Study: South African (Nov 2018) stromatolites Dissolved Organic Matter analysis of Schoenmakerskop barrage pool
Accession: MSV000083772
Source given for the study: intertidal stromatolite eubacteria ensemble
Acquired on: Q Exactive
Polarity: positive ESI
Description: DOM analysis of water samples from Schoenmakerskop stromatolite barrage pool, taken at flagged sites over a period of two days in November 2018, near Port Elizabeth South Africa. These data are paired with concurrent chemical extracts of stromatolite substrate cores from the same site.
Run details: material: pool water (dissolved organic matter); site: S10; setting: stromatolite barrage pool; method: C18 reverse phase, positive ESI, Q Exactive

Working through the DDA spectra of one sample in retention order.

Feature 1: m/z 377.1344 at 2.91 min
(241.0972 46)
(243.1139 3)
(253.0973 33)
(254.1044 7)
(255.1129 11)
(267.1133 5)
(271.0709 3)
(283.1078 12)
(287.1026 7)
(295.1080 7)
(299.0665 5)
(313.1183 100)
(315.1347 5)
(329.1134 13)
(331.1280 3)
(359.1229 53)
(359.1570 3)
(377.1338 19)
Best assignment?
C18H21N2O7+; most likely C18H20N2O7 as [M+H]+. No structure assigned. Confidence 0.97.
Assigned peaks: 377.1338 C18H21N2O7+ (precursor); 359.1229 C18H19N2O6+ (H2O lost); 329.1134 C17H17N2O5+ (CH4O2 lost); 315.1347 C17H19N2O4+ (CH2O3 lost); 313.1183 C17H17N2O4+ (CH2O2 + H2O lost); 299.0665 C15H11N2O5+ (C3H10O2 lost); 295.1080 C17H15N2O3+ (CH6O4 lost); 287.1026 C15H15N2O4+ (C3H6O3 lost); 283.1078 C16H15N2O3+ (C2H6O4 lost); 267.1133 C16H15N2O2+; 255.1129 C15H15N2O2+; 253.0973 C15H13N2O2+; 241.0972 C14H13N2O2+

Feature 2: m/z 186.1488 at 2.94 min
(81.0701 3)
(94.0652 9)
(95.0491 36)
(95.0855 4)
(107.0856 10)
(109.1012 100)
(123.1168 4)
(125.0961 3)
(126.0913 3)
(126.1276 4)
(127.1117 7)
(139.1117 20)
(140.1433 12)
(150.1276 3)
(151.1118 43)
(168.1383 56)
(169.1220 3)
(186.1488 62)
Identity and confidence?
C10H20NO2+; most likely C10H19NO2 as [M+H]+. No structure assigned. Confidence 0.89.
Assigned peaks: 186.1488 C10H20NO2+ (precursor); 168.1383 C10H18NO+ (H2O lost); 151.1118 C10H15O+ (H2O + NH3 lost); 140.1433 C9H18N+ (CH2O2 lost); 139.1117 C9H15O+ (CH5NO lost); 127.1117 C8H15O+ (C2H5NO lost); 126.1276 C8H16N+ (C2H4O2 lost); 109.1012 C8H13+ (C2H7NO2 lost); 107.0856 C8H11+ (C2H9NO2 lost); 95.0491 C6H7O+ (C4H13NO lost); 94.0652 C6H8N+ (C4H12O2 lost)

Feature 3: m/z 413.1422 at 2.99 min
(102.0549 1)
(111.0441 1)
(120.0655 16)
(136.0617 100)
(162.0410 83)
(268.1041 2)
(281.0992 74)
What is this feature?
[M+H]+, C15H20N6O8, CC(O)C(NC(=O)Nc1ncnc2c1ncn2C1OC(CO)C(O)C1O)C(=O)O, N6-Threonylcarbamoyladenosine [level 2] No standard was run, so an isomer is possible.
Assigned peaks: 281.0992 C10H13N6O4+ (*n1cnc2c(NC(=O)NC(C(=O)O)C(C)O)ncnc21); 162.0410 C6H4N5O+; 136.0617 C5H6N5+ protonated adenine; 120.0655 C4H10NO3+ (*NC(C(=O)O)C(C)O); 102.0549 C4H8NO2+

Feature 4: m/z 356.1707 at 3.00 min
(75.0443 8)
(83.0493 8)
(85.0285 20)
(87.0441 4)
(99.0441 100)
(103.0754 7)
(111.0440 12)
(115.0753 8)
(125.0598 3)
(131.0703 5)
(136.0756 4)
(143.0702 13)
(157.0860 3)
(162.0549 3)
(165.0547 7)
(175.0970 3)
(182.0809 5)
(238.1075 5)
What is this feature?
Ion formula C17H26NO7+; adduct and structure open. Confidence 0.98.
Assigned peaks: 238.1075 C12H16NO4+; 182.0809 C9H12NO3+; 165.0547 C9H9O3+; 143.0702 C7H11O3+; 136.0756 C8H10NO+; 131.0703 C6H11O3+; 115.0753 C6H11O2+; 111.0440 C6H7O2+; 103.0754 C5H11O2+; 99.0441 C5H7O2+; 85.0285 C4H5O2+; 83.0493 C5H7O+; 75.0443 C3H7O2+

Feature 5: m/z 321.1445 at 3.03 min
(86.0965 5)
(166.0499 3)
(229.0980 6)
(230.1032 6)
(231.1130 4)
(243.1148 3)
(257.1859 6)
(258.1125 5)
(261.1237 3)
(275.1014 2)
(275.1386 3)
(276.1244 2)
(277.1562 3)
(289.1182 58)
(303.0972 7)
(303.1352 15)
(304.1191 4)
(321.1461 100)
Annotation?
Ion formula C16H21N2O5+; adduct and structure open. Confidence 1.00.
Assigned peaks: 321.1461 C16H21N2O5+ (precursor); 289.1182 C15H17N2O4+ (CH4O lost); 275.1386 C15H19N2O3+ (CH2O2 lost); 261.1237 C14H17N2O3+ (C2H4O2 lost); 258.1125 C15H16NO3+ (CH5NO2 lost); 231.1130 C13H15N2O2+ (C3H6O3 lost); 230.1032 C10H16NO5+ (C6H5N lost); 229.0980 C13H13N2O2+ (C3H8O3 lost); 166.0499 C8H8NO3+; 86.0965 C5H12N+

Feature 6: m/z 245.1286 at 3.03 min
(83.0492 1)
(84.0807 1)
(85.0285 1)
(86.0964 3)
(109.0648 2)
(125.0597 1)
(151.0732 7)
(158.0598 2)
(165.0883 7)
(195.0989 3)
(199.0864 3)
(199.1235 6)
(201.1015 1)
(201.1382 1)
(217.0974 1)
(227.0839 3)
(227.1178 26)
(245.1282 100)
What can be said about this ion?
Ion formula probably C14H17N2O2+. Confidence 0.84.
Assigned peaks: 245.1282 C14H17N2O2+ (precursor); 227.1178 C14H15N2O+ (H2O lost); 217.0974 C12H13N2O2+ (C2H4 lost); 201.1382 C13H17N2+ (CO2 lost); 201.1015 C12H13N2O+ (C2H4O lost); 199.1235 C13H15N2+ (CH2O2 lost); 199.0864 C12H11N2O+ (C2H6O lost); 158.0598 C10H8NO+ (C4H9NO lost); 125.0597 C7H9O2+; 109.0648 C7H9O+; 86.0964 C5H12N+; 84.0807 C5H10N+

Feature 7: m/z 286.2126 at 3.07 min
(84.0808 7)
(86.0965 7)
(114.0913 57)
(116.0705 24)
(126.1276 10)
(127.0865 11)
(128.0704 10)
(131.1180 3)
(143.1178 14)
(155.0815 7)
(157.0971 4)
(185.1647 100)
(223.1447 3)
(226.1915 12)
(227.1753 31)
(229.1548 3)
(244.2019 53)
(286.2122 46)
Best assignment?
C14H28N3O3+; most likely C14H27N3O3 as [M+H]+. No structure assigned. Confidence 0.95.
Chance of each structure for C14H27N3O3 [M+H]+: CC(=O)NCCCCN(CCCCNC(C)=O)C(C)=O (in silico) 0.11; 6-acetamido-N-(4-acetamidobutyl)hexanamide, CC(=O)NCCCCCC(=O)NCCCCNC(C)=O 0.06; CC(=O)NCCCCNCCCCN(C(C)=O)C(C)=O (in silico) 0.05; not listed 0.78
Assigned peaks: 286.2122 C14H28N3O3+ (precursor); 244.2019 C12H26N3O2+ (C2H2O lost); 227.1753 C12H23N2O2+ (C2H5NO lost); 226.1915 C12H24N3O+ (C2H4O2 lost); 185.1647 C10H21N2O+; 157.0971 C7H13N2O2+; 155.0815 C7H11N2O2+; 143.1178 C7H15N2O+; 128.0704 C6H10NO2+; 127.0865 C6H11N2O+; 126.1276 C8H16N+; 116.0705 C5H10NO2+; 114.0913 C6H12NO+; 86.0965 C5H12N+; 84.0808 C5H10N+

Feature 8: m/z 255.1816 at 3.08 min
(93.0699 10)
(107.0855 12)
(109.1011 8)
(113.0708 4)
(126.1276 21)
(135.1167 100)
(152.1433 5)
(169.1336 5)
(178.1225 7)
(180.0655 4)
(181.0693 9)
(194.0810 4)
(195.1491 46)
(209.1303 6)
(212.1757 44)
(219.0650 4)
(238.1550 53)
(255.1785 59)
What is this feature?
No confident match or formula.

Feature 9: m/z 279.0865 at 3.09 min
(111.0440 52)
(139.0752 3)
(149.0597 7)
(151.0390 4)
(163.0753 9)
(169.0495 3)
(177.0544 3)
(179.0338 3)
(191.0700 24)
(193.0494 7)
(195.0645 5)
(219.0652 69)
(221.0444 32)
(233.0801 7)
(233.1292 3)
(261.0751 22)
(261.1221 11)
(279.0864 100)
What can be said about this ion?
Ion formula C14H15O6+; adduct and structure open. Confidence 1.00.
Assigned peaks: 279.0864 C14H15O6+ (precursor); 261.0751 C14H13O5+ (H2O lost); 233.0801 C13H13O4+ (CH2O2 lost); 221.0444 C11H9O5+ (C3H6O lost); 219.0652 C12H11O4+ (C2H4O2 lost); 195.0645 C10H11O4+ (C4H4O2 lost); 193.0494 C10H9O4+ (C4H6O2 lost); 191.0700 C11H11O3+ (C3H4O3 lost); 179.0338 C9H7O4+; 177.0544 C10H9O3+; 169.0495 C8H9O4+; 163.0753 C10H11O2+; 151.0390 C8H7O3+; 149.0597 C9H9O2+; 139.0752 C8H11O2+; 111.0440 C6H7O2+

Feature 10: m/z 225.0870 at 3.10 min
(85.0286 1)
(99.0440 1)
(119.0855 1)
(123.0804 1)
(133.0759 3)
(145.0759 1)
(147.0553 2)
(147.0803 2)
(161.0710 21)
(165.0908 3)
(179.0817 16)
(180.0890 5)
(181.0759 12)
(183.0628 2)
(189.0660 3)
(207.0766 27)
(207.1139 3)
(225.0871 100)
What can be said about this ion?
C10H13N2O4+; most likely C10H12N2O4 as [M+H]+. No structure assigned. Confidence 0.92.
Assigned peaks: 225.0871 C10H13N2O4+ (precursor); 207.0766 C10H11N2O3+ (H2O lost); 189.0660 C10H9N2O2+ (2 H2O lost); 180.0890 C9H12N2O2+•; 179.0817 C9H11N2O2+ (CH2O2 lost); 161.0710 C9H9N2O+ (CH2O2 + H2O lost); 147.0553 C8H7N2O+ (C2H6O3 lost); 145.0759 C9H9N2+ (CH4O4 lost); 133.0759 C8H9N2+ (C2H4O4 lost); 123.0804 C8H11O+; 119.0855 C9H11+; 85.0286 C4H5O2+

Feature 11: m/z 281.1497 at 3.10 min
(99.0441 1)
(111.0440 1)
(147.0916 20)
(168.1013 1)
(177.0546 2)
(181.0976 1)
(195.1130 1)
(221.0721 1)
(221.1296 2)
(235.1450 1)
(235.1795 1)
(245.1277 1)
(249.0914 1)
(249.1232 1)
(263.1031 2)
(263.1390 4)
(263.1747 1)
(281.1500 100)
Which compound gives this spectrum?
Ion formula probably C14H21N2O4+. Confidence 0.84.
Assigned peaks: 281.1500 C14H21N2O4+ (precursor); 263.1390 C14H19N2O3+ (H2O lost); 249.1232 C13H17N2O3+ (CH4O lost); 245.1277 C14H17N2O2+ (2 H2O lost); 235.1450 C13H19N2O2+ (CH2O2 lost); 177.0546 C10H9O3+; 168.1013 C9H14NO2+; 147.0916 C9H11N2+; 111.0440 C6H7O2+; 99.0441 C5H7O2+

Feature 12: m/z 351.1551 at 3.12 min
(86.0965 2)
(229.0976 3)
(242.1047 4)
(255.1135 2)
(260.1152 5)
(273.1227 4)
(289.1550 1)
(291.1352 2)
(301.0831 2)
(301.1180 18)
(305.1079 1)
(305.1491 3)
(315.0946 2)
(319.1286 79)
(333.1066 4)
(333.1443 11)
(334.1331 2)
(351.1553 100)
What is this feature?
C17H23N2O6+; most likely C17H22N2O6 as [M+H]+. No structure assigned. Confidence 0.86.
Assigned peaks: 351.1553 C17H23N2O6+ (precursor); 333.1443 C17H21N2O5+ (H2O lost); 319.1286 C16H19N2O5+ (CH4O lost); 301.1180 C16H17N2O4+ (CH6O2 lost); 273.1227 C15H17N2O3+ (C2H6O3 lost); 229.0976 C13H13N2O2+

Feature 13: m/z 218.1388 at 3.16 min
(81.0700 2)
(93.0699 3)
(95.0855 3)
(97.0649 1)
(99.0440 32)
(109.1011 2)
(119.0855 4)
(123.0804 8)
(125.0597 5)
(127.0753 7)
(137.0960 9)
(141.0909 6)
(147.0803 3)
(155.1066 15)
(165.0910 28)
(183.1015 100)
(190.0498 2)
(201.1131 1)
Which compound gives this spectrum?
C10H20NO4+; most likely C10H16O4 as [M+NH4]+. No structure assigned. Confidence 0.99.
Chance of each structure for C10H16O4 [M+NH4]+: 6,9-dioxo-decanoic acid, CC(=O)CCC(=O)CCCCC(=O)O 0.22; not listed 0.78
Assigned peaks: 183.1015 C10H15O3+ (H2O + NH3 lost); 165.0910 C10H13O2+ (2 H2O + NH3 lost); 155.1066 C9H15O2+ (CH5NO2 lost); 141.0909 C8H13O2+ (C2H7NO2 lost); 137.0960 C9H13O+ (CH7NO3 lost); 127.0753 C7H11O2+ (C3H9NO2 lost); 125.0597 C7H9O2+ (C3H11NO2 lost); 123.0804 C8H11O+ (C2H9NO3 lost); 99.0440 C5H7O2+

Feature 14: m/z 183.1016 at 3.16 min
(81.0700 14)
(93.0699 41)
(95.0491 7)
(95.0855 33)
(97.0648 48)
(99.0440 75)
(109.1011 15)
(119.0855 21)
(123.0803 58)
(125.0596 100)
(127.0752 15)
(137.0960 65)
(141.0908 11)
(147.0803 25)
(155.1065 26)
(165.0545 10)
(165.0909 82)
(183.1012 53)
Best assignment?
Ion formula C10H15O3+; adduct and structure open. Confidence 1.00.
Assigned peaks: 183.1012 C10H15O3+ (precursor); 165.0909 C10H13O2+ (H2O lost); 155.1065 C9H15O2+ (CO lost); 147.0803 C10H11O+ (2 H2O lost); 141.0908 C8H13O2+ (C2H2O lost); 137.0960 C9H13O+ (CH2O2 lost); 127.0752 C7H11O2+ (C3H4O lost); 125.0596 C7H9O2+ (C3H6O lost); 123.0803 C8H11O+ (C2H4O2 lost); 119.0855 C9H11+ (CH2O2 + H2O lost); 109.1011 C8H13+ (C2H2O3 lost); 99.0440 C5H7O2+ (C5H8O lost); 97.0648 C6H9O+ (C4H6O2 lost); 95.0855 C7H11+ (C3H4O3 lost); 95.0491 C6H7O+ (C4H8O2 lost); 93.0699 C7H9+ (C3H6O3 lost); 81.0700 C6H9+

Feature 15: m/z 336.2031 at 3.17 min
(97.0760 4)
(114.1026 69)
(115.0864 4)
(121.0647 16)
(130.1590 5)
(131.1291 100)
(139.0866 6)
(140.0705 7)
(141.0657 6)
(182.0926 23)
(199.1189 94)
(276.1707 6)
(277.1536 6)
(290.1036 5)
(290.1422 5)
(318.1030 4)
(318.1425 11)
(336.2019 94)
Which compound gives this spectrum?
C16H26N5O3+; most likely C16H25N5O3 as [M+H]+. No structure assigned. Confidence 0.98.
Chance of each structure for C16H25N5O3 [M+H]+: N=C(N)NCCCCNC(=O)CC(=O)NCCc1ccc(O)cc1 (in silico) 0.18; not listed 0.82
Assigned peaks: 336.2019 C16H26N5O3+ (precursor); 276.1707 C15H22N3O2+ (CH4N2O lost); 199.1189 C8H15N4O2+; 182.0926 C8H12N3O2+; 141.0657 C6H9N2O2+; 140.0705 C7H10NO2+; 139.0866 C7H11N2O+; 131.1291 C5H15N4+; 130.1590 C8H20N+; 121.0647 C8H9O+; 115.0864 C5H11N2O+; 114.1026 C5H12N3+; 97.0760 C5H9N2+

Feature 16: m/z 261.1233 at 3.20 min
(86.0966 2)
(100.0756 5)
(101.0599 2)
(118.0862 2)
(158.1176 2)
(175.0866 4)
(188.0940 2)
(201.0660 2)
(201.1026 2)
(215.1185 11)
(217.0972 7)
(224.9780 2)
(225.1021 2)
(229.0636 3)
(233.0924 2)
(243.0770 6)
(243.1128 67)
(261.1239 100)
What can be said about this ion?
Ion formula C14H17N2O3+; adduct and structure open. Confidence 1.00.
Assigned peaks: 261.1239 C14H17N2O3+ (precursor); 243.1128 C14H15N2O2+ (H2O lost); 217.0972 C12H13N2O2+ (C2H4O lost); 215.1185 C13H15N2O+ (CH2O2 lost); 175.0866 C10H11N2O+ (C4H6O2 lost); 100.0756 C5H10NO+

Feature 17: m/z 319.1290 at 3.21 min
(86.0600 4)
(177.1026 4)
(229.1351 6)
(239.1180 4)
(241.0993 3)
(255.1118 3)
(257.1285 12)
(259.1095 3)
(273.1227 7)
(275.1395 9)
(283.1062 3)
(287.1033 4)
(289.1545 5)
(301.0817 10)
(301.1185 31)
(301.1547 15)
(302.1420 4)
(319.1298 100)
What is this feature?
Ion formula C16H19N2O5+; adduct and structure open. Confidence 0.93.
Assigned peaks: 319.1298 C16H19N2O5+ (precursor); 301.1185 C16H17N2O4+ (H2O lost); 287.1033 C15H15N2O4+ (CH4O lost); 275.1395 C15H19N2O3+ (CO2 lost); 273.1227 C15H17N2O3+ (CH2O2 lost); 257.1285 C15H17N2O2+ (CH2O3 lost); 239.1180 C15H15N2O+ (CH4O4 lost); 177.1026 C10H13N2O+; 86.0600 C4H8NO+

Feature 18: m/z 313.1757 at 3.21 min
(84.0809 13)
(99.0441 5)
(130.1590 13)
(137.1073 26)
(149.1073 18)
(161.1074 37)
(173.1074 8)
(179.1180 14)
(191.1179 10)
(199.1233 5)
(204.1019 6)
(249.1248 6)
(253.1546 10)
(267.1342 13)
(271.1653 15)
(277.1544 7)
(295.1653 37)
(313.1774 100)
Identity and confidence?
C15H25N2O5+; most likely C15H24N2O5 as [M+H]+. No structure assigned. Likely class: Benzene and substituted derivatives. Confidence 0.97.
Chance of each structure for C15H24N2O5 [M+H]+: CC(=O)Nc1cc(C)c(C)cc1NCC(O)C(O)C(O)CO (in silico) 0.21; not listed 0.79
Assigned peaks: 313.1774 C15H25N2O5+ (precursor); 295.1653 C15H23N2O4+ (H2O lost); 277.1544 C15H21N2O3+ (2 H2O lost); 271.1653 C13H23N2O4+ (C2H2O lost); 267.1342 C13H19N2O4+ (C2H6O lost); 253.1546 C13H21N2O3+ (C2H4O2 lost); 204.1019 C12H14NO2+; 199.1233 C13H15N2+; 191.1179 C11H15N2O+; 179.1180 C10H15N2O+; 161.1074 C10H13N2+; 149.1073 C9H13N2+; 137.1073 C8H13N2+; 130.1590 C8H20N+; 99.0441 C5H7O2+; 84.0809 C5H10N+

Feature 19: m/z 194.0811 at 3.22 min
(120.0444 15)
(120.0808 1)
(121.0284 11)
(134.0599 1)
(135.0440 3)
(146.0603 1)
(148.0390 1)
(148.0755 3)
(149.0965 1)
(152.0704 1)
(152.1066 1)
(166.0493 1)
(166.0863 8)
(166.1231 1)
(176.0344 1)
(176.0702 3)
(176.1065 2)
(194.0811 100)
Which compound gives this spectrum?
Ion formula C10H12NO3+; adduct and structure open. Confidence 0.99.
Assigned peaks: 194.0811 C10H12NO3+ (precursor); 176.0702 C10H10NO2+ (H2O lost); 166.0863 C9H12NO2+ (CO lost); 152.0704 C8H10NO2+ (C2H2O lost); 148.0755 C9H10NO+ (CH2O2 lost); 148.0390 C8H6NO2+ (C2H6O lost); 135.0440 C8H7O2+ (C2H5NO lost); 134.0599 C8H8NO+ (C2H4O2 lost); 121.0284 C7H5O2+ (C3H7NO lost); 120.0808 C8H10N+ (C2H2O3 lost); 120.0444 C7H6NO+ (C3H6O2 lost)

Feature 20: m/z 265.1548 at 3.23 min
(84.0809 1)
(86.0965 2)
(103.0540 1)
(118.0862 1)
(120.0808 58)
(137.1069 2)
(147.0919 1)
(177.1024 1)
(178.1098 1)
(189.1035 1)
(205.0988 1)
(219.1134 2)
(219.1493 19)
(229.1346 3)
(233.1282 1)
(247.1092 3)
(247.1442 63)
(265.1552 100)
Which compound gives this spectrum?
C14H21N2O3+; most likely C14H20N2O3 as [M+H]+. No structure assigned. Confidence 0.97.
Assigned peaks: 265.1552 C14H21N2O3+ (precursor); 247.1442 C14H19N2O2+ (H2O lost); 219.1493 C13H19N2O+ (CH2O2 lost); 120.0808 C8H10N+

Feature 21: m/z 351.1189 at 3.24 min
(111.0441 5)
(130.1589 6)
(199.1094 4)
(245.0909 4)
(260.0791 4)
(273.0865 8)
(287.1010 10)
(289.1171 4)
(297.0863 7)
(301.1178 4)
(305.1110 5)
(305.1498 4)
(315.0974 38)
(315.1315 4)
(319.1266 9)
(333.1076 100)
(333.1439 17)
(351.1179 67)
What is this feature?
Ion formula C16H19N2O7+; adduct and structure open. Confidence 0.90.
Assigned peaks: 351.1179 C16H19N2O7+ (precursor); 333.1076 C16H17N2O6+ (H2O lost); 315.0974 C16H15N2O5+ (2 H2O lost); 297.0863 C16H13N2O4+ (3 H2O lost); 273.0865 C14H13N2O4+ (C2H6O3 lost); 111.0441 C6H7O2+

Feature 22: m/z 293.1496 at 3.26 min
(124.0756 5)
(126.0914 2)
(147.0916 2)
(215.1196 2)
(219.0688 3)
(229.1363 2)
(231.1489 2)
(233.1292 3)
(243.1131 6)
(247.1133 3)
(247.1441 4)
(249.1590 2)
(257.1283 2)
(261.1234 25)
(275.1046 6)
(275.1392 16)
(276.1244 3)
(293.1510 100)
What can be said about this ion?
Ion formula C15H21N2O4+; adduct and structure open. Confidence 0.98.
Assigned peaks: 293.1510 C15H21N2O4+ (precursor); 275.1392 C15H19N2O3+ (H2O lost); 261.1234 C14H17N2O3+ (CH4O lost); 257.1283 C15H17N2O2+ (2 H2O lost); 249.1590 C14H21N2O2+ (CO2 lost); 247.1441 C14H19N2O2+ (CH2O2 lost); 243.1131 C14H15N2O2+ (CH6O2 lost); 233.1292 C13H17N2O2+ (C2H4O2 lost); 231.1489 C14H19N2O+ (CH2O3 lost); 147.0916 C9H11N2+; 126.0914 C7H12NO+; 124.0756 C7H10NO+

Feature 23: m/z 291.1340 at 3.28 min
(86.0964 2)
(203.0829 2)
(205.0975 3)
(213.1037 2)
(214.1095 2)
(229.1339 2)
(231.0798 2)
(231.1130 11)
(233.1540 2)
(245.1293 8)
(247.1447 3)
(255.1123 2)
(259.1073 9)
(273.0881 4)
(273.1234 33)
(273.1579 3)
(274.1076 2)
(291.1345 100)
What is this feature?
Ion formula C15H19N2O4+; adduct and structure open. Confidence 0.99.
Assigned peaks: 291.1345 C15H19N2O4+ (precursor); 274.1076 C15H16NO4+ (NH3 lost); 273.1234 C15H17N2O3+ (H2O lost); 259.1073 C14H15N2O3+ (CH4O lost); 255.1123 C15H15N2O2+ (2 H2O lost); 247.1447 C14H19N2O2+ (CO2 lost); 245.1293 C14H17N2O2+ (CH2O2 lost); 231.1130 C13H15N2O2+ (C2H4O2 lost); 229.1339 C14H17N2O+ (CH2O3 lost); 205.0975 C11H13N2O2+ (C4H6O2 lost); 86.0964 C5H12N+

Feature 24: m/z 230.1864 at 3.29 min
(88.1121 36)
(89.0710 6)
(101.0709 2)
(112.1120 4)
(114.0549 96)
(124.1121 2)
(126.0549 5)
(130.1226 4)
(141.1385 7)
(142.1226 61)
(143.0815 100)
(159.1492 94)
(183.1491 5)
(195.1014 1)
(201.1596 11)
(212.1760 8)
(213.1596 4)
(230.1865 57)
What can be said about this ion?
C11H24N3O2+; most likely C11H23N3O2 as [M+H]+. No structure assigned. Likely class: Carboxylic acids and derivatives. Confidence 0.99.
Assigned peaks: 230.1865 C11H24N3O2+ (precursor); 213.1596 C11H21N2O2+ (NH3 lost); 212.1760 C11H22N3O+ (H2O lost); 201.1596 C10H21N2O2+ (CH3N lost); 183.1491 C10H19N2O+ (CH5NO lost); 159.1492 C8H19N2O+ (C3H5NO lost); 143.0815 C6H11N2O2+ (C5H13N lost); 142.1226 C8H16NO+ (C3H8N2O lost); 141.1385 C8H17N2+ (C3H7NO2 lost); 126.0549 C6H8NO2+; 114.0549 C5H8NO2+; 89.0710 C3H9N2O+; 88.1121 C5H14N+

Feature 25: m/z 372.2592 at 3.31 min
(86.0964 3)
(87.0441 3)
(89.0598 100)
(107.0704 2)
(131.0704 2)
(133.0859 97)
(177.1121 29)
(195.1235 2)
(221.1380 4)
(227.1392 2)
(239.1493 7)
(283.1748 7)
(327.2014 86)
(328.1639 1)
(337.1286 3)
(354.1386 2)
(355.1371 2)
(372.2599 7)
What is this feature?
C16H38NO8+; most likely C16H34O8 as [M+NH4]+. No structure assigned. Likely class: Organooxygen compounds. Confidence 0.96.
Chance of each structure for C16H34O8 [M+NH4]+: CCOCCOCCOCCOCCOCCOCCOCCO 0.20; not listed 0.80
Assigned peaks: 372.2599 C16H38NO8+ (precursor); 327.2014 C14H31O8+ (C2H7N lost); 283.1748 C12H27O7+ (C4H11NO lost); 239.1493 C10H23O6+; 177.1121 C8H17O4+; 133.0859 C6H13O3+; 89.0598 C4H9O2+

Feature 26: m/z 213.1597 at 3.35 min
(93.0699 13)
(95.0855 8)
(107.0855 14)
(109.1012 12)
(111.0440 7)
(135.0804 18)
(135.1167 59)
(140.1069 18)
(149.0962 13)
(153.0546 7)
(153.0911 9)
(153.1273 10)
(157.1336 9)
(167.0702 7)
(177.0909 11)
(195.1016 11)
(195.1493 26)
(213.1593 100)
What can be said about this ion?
Ion formula C11H21N2O2+; adduct and structure open. Confidence 0.99.
Assigned peaks: 213.1593 C11H21N2O2+ (precursor); 195.1493 C11H19N2O+ (H2O lost); 157.1336 C8H17N2O+ (C3H4O lost); 153.1273 C10H17O+ (CH4N2O lost); 153.0911 C9H13O2+ (C2H8N2 lost); 149.0962 C10H13O+ (CH8N2O lost); 140.1069 C8H14NO+ (C3H7NO lost); 135.1167 C10H15+ (CH6N2O2 lost); 135.0804 C9H11O+ (C2H10N2O lost); 111.0440 C6H7O2+; 109.1012 C8H13+; 107.0855 C8H11+; 95.0855 C7H11+; 93.0699 C7H9+

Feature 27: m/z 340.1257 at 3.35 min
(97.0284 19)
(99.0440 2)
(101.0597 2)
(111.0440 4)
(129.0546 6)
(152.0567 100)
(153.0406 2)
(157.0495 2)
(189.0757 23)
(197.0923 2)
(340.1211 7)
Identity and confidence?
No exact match. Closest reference: 2-O-Methylguanosine, COC1C(O)C(CO)OC1n1cnc2c(=O)[nH]c(N)nc21 ([M+H]+ 298.1146), shifted by +42.0106 (+C2H2O). Ion C13H18N5O6+, neutral C13H17N5O6. Treat the relationship as a lead only.
Assigned peaks: 340.1211 C13H18N5O6+ (precursor); 157.0495 C7H9O4+; 153.0406 C5H5N4O2+; 152.0567 C5H6N5O+; 129.0546 C6H9O3+; 111.0440 C6H7O2+; 101.0597 C5H9O2+; 99.0440 C5H7O2+; 97.0284 C5H5O2+

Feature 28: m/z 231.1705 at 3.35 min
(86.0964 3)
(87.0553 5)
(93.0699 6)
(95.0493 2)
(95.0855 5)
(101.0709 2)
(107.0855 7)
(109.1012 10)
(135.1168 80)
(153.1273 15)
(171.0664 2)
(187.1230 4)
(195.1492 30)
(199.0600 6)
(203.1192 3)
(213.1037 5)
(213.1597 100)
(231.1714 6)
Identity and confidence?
C11H23N2O3+; most likely C11H22N2O3 as [M+H]+. No structure assigned. Confidence 0.80.
Assigned peaks: 231.1714 C11H23N2O3+ (precursor); 213.1597 C11H21N2O2+ (H2O lost); 195.1492 C11H19N2O+ (2 H2O lost); 153.1273 C10H17O+ (CH6N2O2 lost); 135.1168 C10H15+ (CH8N2O3 lost); 109.1012 C8H13+; 107.0855 C8H11+; 95.0855 C7H11+; 93.0699 C7H9+; 87.0553 C3H7N2O+

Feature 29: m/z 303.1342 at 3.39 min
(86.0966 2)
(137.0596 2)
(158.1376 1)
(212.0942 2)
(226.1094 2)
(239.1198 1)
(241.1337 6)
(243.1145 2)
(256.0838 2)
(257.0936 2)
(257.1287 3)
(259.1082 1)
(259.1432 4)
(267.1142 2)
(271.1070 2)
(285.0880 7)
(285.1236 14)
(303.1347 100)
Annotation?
Ion formula C16H19N2O4+; adduct and structure open. Confidence 0.99.
Assigned peaks: 303.1347 C16H19N2O4+ (precursor); 285.1236 C16H17N2O3+ (H2O lost); 271.1070 C15H15N2O3+ (CH4O lost); 259.1432 C15H19N2O2+ (CO2 lost); 259.1082 C14H15N2O3+ (C2H4O lost); 257.1287 C15H17N2O2+ (CH2O2 lost); 256.0838 C14H12N2O3+•; 241.1337 C15H17N2O+ (CH2O3 lost); 226.1094 C14H14N2O+•; 212.0942 C13H12N2O+•; 137.0596 C8H9O2+; 86.0966 C5H12N+
